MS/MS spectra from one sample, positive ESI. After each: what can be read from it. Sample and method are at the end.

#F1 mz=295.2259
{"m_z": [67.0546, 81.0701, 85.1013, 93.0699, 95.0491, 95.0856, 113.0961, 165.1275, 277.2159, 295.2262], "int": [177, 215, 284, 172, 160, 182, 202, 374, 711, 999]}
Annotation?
Likely formula C18H30O3 ([M+H]+, ion C18H31O3+). Retention time: 5.5 min.
Fragment ions: 67.0546: C5H7+ | 81.0701: C6H9+ | 85.1013: C6H13+ | 93.0699: C7H9+ | 95.0491: C6H7O+ | 95.0856: C7H11+ | 113.0961: C7H13O+ | 165.1275: C11H17O+ | 277.2159: C18H29O2+ (H2O lost) | 295.2262: C18H31O3+ (precursor)
Candidates for C18H30O3 [M+H]+, with the chance of each: 8-(5-hexylfuran-2-yl)octanoic acid, CCCCCCc1ccc(CCCCCCCC(=O)O)o1: 20% | other: 80%

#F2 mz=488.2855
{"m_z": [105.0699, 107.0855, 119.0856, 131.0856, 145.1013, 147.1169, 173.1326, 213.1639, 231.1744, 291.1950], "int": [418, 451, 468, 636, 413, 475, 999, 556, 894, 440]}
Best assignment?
Likely formula C24H38O9 ([M+NH4]+, ion C24H42NO9+). Retention time: 5.5 min.
Fragment ions: 105.0699: C8H9+ | 107.0855: C8H11+ | 119.0856: C9H11+ | 131.0856: C10H11+ | 145.1013: C11H13+ | 147.1169: C11H15+ | 173.1326: C13H17+ | 213.1639: C16H21+ | 231.1744: C16H23O+ | 291.1950: C18H27O3+

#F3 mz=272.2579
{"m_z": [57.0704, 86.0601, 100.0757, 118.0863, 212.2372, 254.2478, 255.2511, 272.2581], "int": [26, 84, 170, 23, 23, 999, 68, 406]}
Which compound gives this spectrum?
Composition C16H34NO2+; not identified further. May be an in-source fragment. Retention time: 5.6 min.
Fragment ions: 86.0601: C4H8NO+ | 100.0757: C5H10NO+ | 254.2478: C16H32NO+ (H2O lost) | 272.2581: C16H34NO2+ (precursor)

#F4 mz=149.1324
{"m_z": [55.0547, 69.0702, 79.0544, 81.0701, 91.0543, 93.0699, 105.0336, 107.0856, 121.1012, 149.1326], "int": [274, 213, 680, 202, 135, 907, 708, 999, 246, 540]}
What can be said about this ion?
Composition C11H17+; not identified further. May be an in-source fragment. Retention time: 5.6 min.
Fragment ions: 55.0547: C4H7+ (C7H10 lost) | 69.0702: C5H9+ (C6H8 lost) | 79.0544: C6H7+ (C5H10 lost) | 81.0701: C6H9+ (C5H8 lost) | 91.0543: C7H7+ (C4H10 lost) | 93.0699: C7H9+ (C4H8 lost) | 107.0856: C8H11+ (C3H6 lost) | 121.1012: C9H13+ (C2H4 lost) | 149.1326: C11H17+ (precursor)

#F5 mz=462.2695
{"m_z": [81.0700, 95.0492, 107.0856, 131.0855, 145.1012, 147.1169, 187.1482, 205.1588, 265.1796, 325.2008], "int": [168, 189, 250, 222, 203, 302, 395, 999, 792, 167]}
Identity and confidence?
Likely formula C22H36O9 ([M+NH4]+, ion C22H40NO9+). Retention time: 5.6 min.
Fragment ions: 81.0700: C6H9+ | 95.0492: C6H7O+ | 107.0856: C8H11+ | 131.0855: C10H11+ | 145.1012: C11H13+ | 147.1169: C11H15+ | 187.1482: C14H19+ | 205.1588: C14H21O+ | 265.1796: C16H25O3+ | 325.2008: C18H29O5+

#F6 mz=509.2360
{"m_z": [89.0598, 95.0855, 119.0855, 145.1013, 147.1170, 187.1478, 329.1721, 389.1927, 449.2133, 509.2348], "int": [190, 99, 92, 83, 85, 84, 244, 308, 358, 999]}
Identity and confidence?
Likely formula C24H38O10 ([M+Na]+, ion C24H38NaO10+). Retention time: 5.6 min.
Fragment ions: 89.0598: C4H9O2+ | 95.0855: C7H11+ | 119.0855: C9H11+ | 145.1013: C11H13+ | 147.1170: C11H15+ | 187.1478: C14H19+ | 329.1721: C18H26NaO4+ | 389.1927: C20H30NaO6+ | 449.2133: C22H34NaO8+ (C2H4O2 lost) | 509.2348: C24H38NaO10+ (precursor)

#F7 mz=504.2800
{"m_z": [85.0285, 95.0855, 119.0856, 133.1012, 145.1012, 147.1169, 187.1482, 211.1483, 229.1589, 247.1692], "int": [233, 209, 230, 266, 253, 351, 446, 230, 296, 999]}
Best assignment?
Likely formula C24H38O10 ([M+NH4]+, ion C24H42NO10+). Retention time: 5.6 min.
Fragment ions: 85.0285: C4H5O2+ | 95.0855: C7H11+ | 119.0856: C9H11+ | 145.1012: C11H13+ | 147.1169: C11H15+ | 187.1482: C14H19+ | 211.1483: C16H19+ | 229.1589: C16H21O+ | 247.1692: C16H23O2+

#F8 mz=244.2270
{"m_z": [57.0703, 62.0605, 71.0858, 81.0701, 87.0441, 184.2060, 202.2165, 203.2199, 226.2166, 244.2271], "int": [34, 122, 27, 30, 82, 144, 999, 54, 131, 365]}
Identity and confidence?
Likely formula C14H29NO2 ([M+H]+, ion C14H30NO2+). Retention time: 5.6 min.
Fragment ions: 62.0605: C2H8NO+ | 87.0441: C4H7O2+ | 184.2060: C12H26N+ (C2H4O2 lost) | 202.2165: C12H28NO+ (C2H2O lost) | 226.2166: C14H28NO+ (H2O lost) | 244.2271: C14H30NO2+ (precursor)
Candidates for C14H29NO2 [M+H]+, with the chance of each: CCCCCCCCCCN(CCO)C(C)=O (in silico): 21% | other: 79%

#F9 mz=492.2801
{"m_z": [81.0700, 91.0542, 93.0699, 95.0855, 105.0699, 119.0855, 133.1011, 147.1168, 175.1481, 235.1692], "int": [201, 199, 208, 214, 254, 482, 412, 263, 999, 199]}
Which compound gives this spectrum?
Likely formula C23H38O10 ([M+NH4]+, ion C23H42NO10+). Retention time: 5.6 min.
Fragment ions: 81.0700: C6H9+ | 91.0542: C7H7+ | 93.0699: C7H9+ | 95.0855: C7H11+ | 105.0699: C8H9+ | 119.0855: C9H11+ | 147.1168: C11H15+ | 175.1481: C13H19+ | 235.1692: C15H23O2+

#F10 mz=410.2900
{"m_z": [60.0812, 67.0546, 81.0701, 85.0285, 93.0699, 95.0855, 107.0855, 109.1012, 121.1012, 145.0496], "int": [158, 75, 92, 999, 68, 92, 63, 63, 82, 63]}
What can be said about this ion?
CAR 16:3;O, C23H39NO5, [M+H]+; acylcarnitine by its class-specific fragments. Retention time: 5.6 min.
Fragment ions: 60.0812: C3H10N+ | 67.0546: C5H7+ | 81.0701: C6H9+ | 85.0285: C4H5O2+ | 93.0699: C7H9+ | 95.0855: C7H11+ | 107.0855: C8H11+ | 109.1012: C8H13+ | 121.1012: C9H13+ | 145.0496: C6H9O4+

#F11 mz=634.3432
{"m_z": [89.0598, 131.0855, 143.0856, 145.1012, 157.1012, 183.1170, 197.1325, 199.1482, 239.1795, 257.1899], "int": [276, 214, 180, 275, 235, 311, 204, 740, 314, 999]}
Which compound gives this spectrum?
Likely formula C30H48O13 ([M+NH4]+, ion C30H52NO13+). Retention time: 5.6 min.
Fragment ions: 89.0598: C4H9O2+ | 131.0855: C10H11+ | 143.0856: C11H11+ | 145.1012: C11H13+ | 157.1012: C12H13+ | 183.1170: C14H15+ | 197.1325: C15H17+ | 199.1482: C15H19+ | 239.1795: C18H23+ | 257.1899: C18H25O+

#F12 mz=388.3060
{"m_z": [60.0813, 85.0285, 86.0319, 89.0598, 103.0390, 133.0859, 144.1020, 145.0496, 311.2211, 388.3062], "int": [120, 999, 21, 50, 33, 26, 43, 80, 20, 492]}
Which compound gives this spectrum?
[M+H]+ of CAR 14:0;O, C21H41NO5 (rule-based lipid annotation). Retention time: 5.6 min.
Fragment ions: 60.0813: C3H10N+ | 85.0285: C4H5O2+ | 144.1020: C7H14NO2+ | 145.0496: C6H9O4+ | 388.3062: C21H42NO5+ (precursor)

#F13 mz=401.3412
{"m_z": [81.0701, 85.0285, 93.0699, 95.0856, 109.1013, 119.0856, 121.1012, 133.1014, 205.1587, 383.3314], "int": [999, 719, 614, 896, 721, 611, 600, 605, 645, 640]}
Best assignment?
Composition C27H45O2+; not identified further. Retention time: 5.6 min.
Fragment ions: 81.0701: C6H9+ | 85.0285: C4H5O2+ | 93.0699: C7H9+ | 95.0856: C7H11+ | 109.1013: C8H13+ | 119.0856: C9H11+ | 121.1012: C9H13+ | 205.1587: C14H21O+ | 383.3314: C27H43O+ (H2O lost)
Candidates for C27H44O2 [M+H]+, with the chance of each: CC(CO)CC=C1CC2C(C)(CC3C4CCC5CCCCC5(C)C4CCC32C)O1: 4% | Calcidiol, C=C1CCC(O)CC1=CC=C1CCCC2(C)C1CCC2C(C)CCCC(C)(C)O: 3% | C=C1CCC(O)CC1=CC=C1CCCC2(C)C1CCC2C(C)CCCC(C)CO: 3% | other: 90%

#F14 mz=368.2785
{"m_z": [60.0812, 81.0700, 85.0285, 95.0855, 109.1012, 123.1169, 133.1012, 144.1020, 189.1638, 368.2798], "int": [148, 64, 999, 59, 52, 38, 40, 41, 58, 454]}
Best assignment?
Lipid: CAR 14:2 (C21H37NO4, [M+H]+). The chain is known only by its carbons and double bonds. Retention time: 5.6 min.
Fragment ions: 60.0812: C3H10N+ | 81.0700: C6H9+ | 85.0285: C4H5O2+ | 95.0855: C7H11+ | 109.1012: C8H13+ | 144.1020: C7H14NO2+ | 189.1638: C14H21+ | 368.2798: C21H38NO4+ (precursor)

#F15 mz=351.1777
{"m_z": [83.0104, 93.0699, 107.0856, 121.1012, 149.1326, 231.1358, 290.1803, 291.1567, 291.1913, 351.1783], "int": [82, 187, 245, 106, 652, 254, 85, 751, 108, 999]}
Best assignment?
Likely formula C17H28O6 ([M+Na]+, ion C17H28NaO6+). Retention time: 5.7 min.
Fragment ions: 83.0104: C2H4NaO2+ | 93.0699: C7H9+ | 107.0856: C8H11+ | 121.1012: C9H13+ | 149.1326: C11H17+ | 231.1358: C13H20NaO2+ | 291.1567: C15H24NaO4+ (C2H4O2 lost) | 351.1783: C17H28NaO6+ (precursor)

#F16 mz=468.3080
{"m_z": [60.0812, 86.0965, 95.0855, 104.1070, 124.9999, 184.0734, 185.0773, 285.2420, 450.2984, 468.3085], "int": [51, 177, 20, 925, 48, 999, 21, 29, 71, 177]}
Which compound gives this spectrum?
LPC 14:0, C22H46NO7P, [M+H]+; lysophosphatidylcholine by its class-specific fragments. Retention time: 5.7 min.
Fragment ions: 60.0812: C3H10N+ | 86.0965: C5H12N+ | 104.1070: C5H14NO+ | 124.9999: C2H6O4P+ | 184.0734: C5H15NO4P+ | 450.2984: C22H45NO6P+ (H2O lost) | 468.3085: C22H47NO7P+ (precursor)

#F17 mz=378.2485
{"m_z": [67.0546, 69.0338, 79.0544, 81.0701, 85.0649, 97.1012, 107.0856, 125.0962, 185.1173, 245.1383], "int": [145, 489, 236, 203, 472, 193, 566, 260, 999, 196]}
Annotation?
Likely formula C18H32O7 ([M+NH4]+, ion C18H36NO7+). Retention time: 5.7 min.
Fragment ions: 67.0546: C5H7+ | 69.0338: C4H5O+ | 79.0544: C6H7+ | 81.0701: C6H9+ | 85.0649: C5H9O+ | 97.1012: C7H13+ | 107.0856: C8H11+ | 125.0962: C8H13O+ | 185.1173: C10H17O3+ | 245.1383: C12H21O5+

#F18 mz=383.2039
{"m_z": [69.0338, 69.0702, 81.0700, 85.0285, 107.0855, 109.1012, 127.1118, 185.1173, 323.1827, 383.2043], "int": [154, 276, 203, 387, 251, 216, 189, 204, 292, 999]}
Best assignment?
Likely formula C18H32O7 ([M+Na]+, ion C18H32NaO7+). Retention time: 5.7 min.
Fragment ions: 69.0338: C4H5O+ | 69.0702: C5H9+ | 81.0700: C6H9+ | 85.0285: C4H5O2+ | 107.0855: C8H11+ | 109.1012: C8H13+ | 127.1118: C8H15O+ | 185.1173: C10H17O3+ | 323.1827: C16H28NaO5+ (C2H4O2 lost) | 383.2043: C18H32NaO7+ (precursor)

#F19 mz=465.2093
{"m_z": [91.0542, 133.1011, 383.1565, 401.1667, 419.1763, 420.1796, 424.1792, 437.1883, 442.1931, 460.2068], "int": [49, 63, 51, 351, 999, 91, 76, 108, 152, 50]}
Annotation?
No annotation. Retention time: 5.7 min.

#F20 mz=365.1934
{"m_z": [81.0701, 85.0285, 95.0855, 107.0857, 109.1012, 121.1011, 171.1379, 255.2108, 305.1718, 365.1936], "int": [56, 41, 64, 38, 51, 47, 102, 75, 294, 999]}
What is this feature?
Likely formula C18H30O6 ([M+Na]+, ion C18H30NaO6+). Retention time: 5.7 min.
Fragment ions: 81.0701: C6H9+ | 85.0285: C4H5O2+ | 95.0855: C7H11+ | 107.0857: C8H11+ | 109.1012: C8H13+ | 121.1011: C9H13+ | 171.1379: C10H19O2+ | 305.1718: C16H26NaO4+ (C2H4O2 lost) | 365.1936: C18H30NaO6+ (precursor)
Candidates for C18H30O6 [M+Na]+, with the chance of each: (5,9-diacetyloxycyclododecyl) acetate, CC(=O)OC1CCCC(OC(C)=O)CCCC(OC(C)=O)CCC1: 11% | other: 89%

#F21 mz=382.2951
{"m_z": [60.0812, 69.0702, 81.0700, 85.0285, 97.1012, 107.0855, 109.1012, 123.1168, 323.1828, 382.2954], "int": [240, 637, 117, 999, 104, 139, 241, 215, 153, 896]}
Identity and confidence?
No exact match. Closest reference: CAR 18:2 ([M+H]+ 424.3421), shifted by -42.0470 (-C3H6). That gives C22H39NO4 ([M+H]+). The scaffold is a hypothesis. Retention time: 5.7 min.
Fragment ions: 60.0812: C3H10N+ | 69.0702: C5H9+ | 81.0700: C6H9+ | 85.0285: C4H5O2+ | 97.1012: C7H13+ | 109.1012: C8H13+ | 123.1168: C9H15+ | 382.2954: C22H40NO4+ (precursor)

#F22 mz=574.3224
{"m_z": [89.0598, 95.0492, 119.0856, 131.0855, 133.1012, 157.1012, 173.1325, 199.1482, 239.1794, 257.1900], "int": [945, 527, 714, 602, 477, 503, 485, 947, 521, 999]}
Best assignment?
Likely formula C28H44O11 ([M+NH4]+, ion C28H48NO11+). Retention time: 5.7 min.
Fragment ions: 89.0598: C4H9O2+ | 95.0492: C6H7O+ | 119.0856: C9H11+ | 131.0855: C10H11+ | 157.1012: C12H13+ | 173.1325: C13H17+ | 199.1482: C15H19+ | 239.1794: C18H23+ | 257.1900: C18H25O+

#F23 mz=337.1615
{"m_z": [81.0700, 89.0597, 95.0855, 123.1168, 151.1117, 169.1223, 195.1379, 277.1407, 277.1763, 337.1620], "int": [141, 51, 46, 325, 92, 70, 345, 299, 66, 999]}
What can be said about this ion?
Likely formula C16H26O6 ([M+Na]+, ion C16H26NaO6+). Retention time: 5.8 min.
Fragment ions: 81.0700: C6H9+ | 89.0597: C4H9O2+ | 95.0855: C7H11+ | 123.1168: C9H15+ | 151.1117: C10H15O+ | 169.1223: C10H17O2+ | 195.1379: C12H19O2+ | 277.1407: C14H22NaO4+ (C2H4O2 lost) | 337.1620: C16H26NaO6+ (precursor)

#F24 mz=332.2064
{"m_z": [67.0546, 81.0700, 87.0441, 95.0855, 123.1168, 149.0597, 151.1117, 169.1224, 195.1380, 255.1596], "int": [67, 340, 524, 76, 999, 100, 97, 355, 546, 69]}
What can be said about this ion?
Likely formula C16H26O6 ([M+NH4]+, ion C16H30NO6+). Retention time: 5.8 min.
Fragment ions: 67.0546: C5H7+ | 81.0700: C6H9+ | 87.0441: C4H7O2+ | 95.0855: C7H11+ | 123.1168: C9H15+ | 149.0597: C9H9O2+ | 151.1117: C10H15O+ | 169.1224: C10H17O2+ | 195.1380: C12H19O2+ | 255.1596: C14H23O4+ (C2H7NO2 lost)

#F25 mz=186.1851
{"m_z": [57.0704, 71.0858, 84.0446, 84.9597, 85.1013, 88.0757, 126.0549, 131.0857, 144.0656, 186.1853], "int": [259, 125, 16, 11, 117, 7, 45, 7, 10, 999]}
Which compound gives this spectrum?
Composition C11H24NO+; not identified further. Retention time: 5.8 min.
Fragment ions: 57.0704: C4H9+ | 71.0858: C5H11+ | 85.1013: C6H13+ | 186.1853: C11H24NO+ (precursor)

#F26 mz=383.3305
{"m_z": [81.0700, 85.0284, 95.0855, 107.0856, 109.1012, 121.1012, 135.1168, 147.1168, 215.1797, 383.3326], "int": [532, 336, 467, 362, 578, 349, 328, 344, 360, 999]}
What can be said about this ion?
Composition C27H43O+; not identified further. Retention time: 5.8 min.
Fragment ions: 81.0700: C6H9+ | 95.0855: C7H11+ | 107.0856: C8H11+ | 109.1012: C8H13+ | 121.1012: C9H13+ | 135.1168: C10H15+ | 147.1168: C11H15+ | 215.1797: C16H23+ | 383.3326: C27H43O+ (precursor)

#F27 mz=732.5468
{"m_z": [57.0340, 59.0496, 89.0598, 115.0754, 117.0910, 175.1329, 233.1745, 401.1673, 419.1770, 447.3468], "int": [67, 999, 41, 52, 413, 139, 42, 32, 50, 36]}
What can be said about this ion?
Best structure, with high confidence: PPG (12), CC(O)COC(C)COC(C)COC(C)COC(C)COC(C)COC(C)COC(C)COC(C)COC(C)COC(C)COC(C)CO (C36H74O13, [M+NH4]+). Likely class: Organooxygen compounds. Retention time: 5.8 min.
Fragment ions: 57.0340: C3H5O+ | 59.0496: C3H7O+ | 89.0598: C4H9O2+ (piece *COC(C)CO) | 115.0754: C6H11O2+ | 117.0910: C6H13O2+ | 175.1329: C9H19O3+ | 233.1745: C12H25O4+
Candidates for C36H74O13 [M+NH4]+, with the chance of each: PPG (12), CC(O)COC(C)COC(C)COC(C)COC(C)COC(C)COC(C)COC(C)COC(C)COC(C)COC(C)COC(C)CO: 95% | other: 5%

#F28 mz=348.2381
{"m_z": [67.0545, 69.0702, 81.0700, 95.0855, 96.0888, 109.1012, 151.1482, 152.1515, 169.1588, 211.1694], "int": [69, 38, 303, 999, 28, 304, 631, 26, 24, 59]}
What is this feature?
Likely formula C17H30O6 ([M+NH4]+, ion C17H34NO6+). Retention time: 5.8 min.
Fragment ions: 67.0545: C5H7+ | 81.0700: C6H9+ | 95.0855: C7H11+ | 109.1012: C8H13+ | 151.1482: C11H19+ | 211.1694: C13H23O2+
Candidates for C17H30O6 [M+NH4]+, with the chance of each: (3,7-diacetyloxy-2,8-dimethylnonan-5-yl) acetate, CC(=O)OC(CC(OC(C)=O)C(C)C)CC(OC(C)=O)C(C)C: 11% | 2,2-bis(acetyloxymethyl)nonyl acetate, CCCCCCCC(COC(C)=O)(COC(C)=O)COC(C)=O: 4% | other: 85%

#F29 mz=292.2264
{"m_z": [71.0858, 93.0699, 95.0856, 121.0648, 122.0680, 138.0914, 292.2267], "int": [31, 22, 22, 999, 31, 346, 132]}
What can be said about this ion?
Level 2: N-[2-(4-hydroxyphenyl)ethyl]decanamide | C18H29NO2 | [M+H]+ | CCCCCCCCCC(=O)NCCc1ccc(O)cc1. Retention time: 5.8 min.
Fragment ions: 71.0858: C5H11+ (piece *CCCCC) | 93.0699: C7H9+ | 95.0856: C7H11+ | 121.0648: C8H9O+ (piece *CCc1ccc(O)cc1) | 138.0914: C8H12NO+ (piece *NCCc1ccc(O)cc1) | 292.2267: C18H30NO2+ (precursor)

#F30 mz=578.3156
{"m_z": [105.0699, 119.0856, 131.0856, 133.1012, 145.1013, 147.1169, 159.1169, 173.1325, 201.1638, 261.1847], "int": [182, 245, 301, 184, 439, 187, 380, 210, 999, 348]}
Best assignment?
Likely formula C27H44O12 ([M+NH4]+, ion C27H48NO12+). Retention time: 5.8 min.
Fragment ions: 105.0699: C8H9+ | 119.0856: C9H11+ | 131.0856: C10H11+ | 145.1013: C11H13+ | 147.1169: C11H15+ | 159.1169: C12H15+ | 173.1325: C13H17+ | 201.1638: C15H21+ | 261.1847: C17H25O2+

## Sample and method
Source: Homo sapiens
Instrument: Q Exactive
Study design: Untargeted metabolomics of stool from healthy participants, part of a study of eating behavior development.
Method: C18 RP-UHPLC, Q Exactive, positive mode
Material: stool
Clinical group: healthy
Extract: ethanol-water (9:1)
Project: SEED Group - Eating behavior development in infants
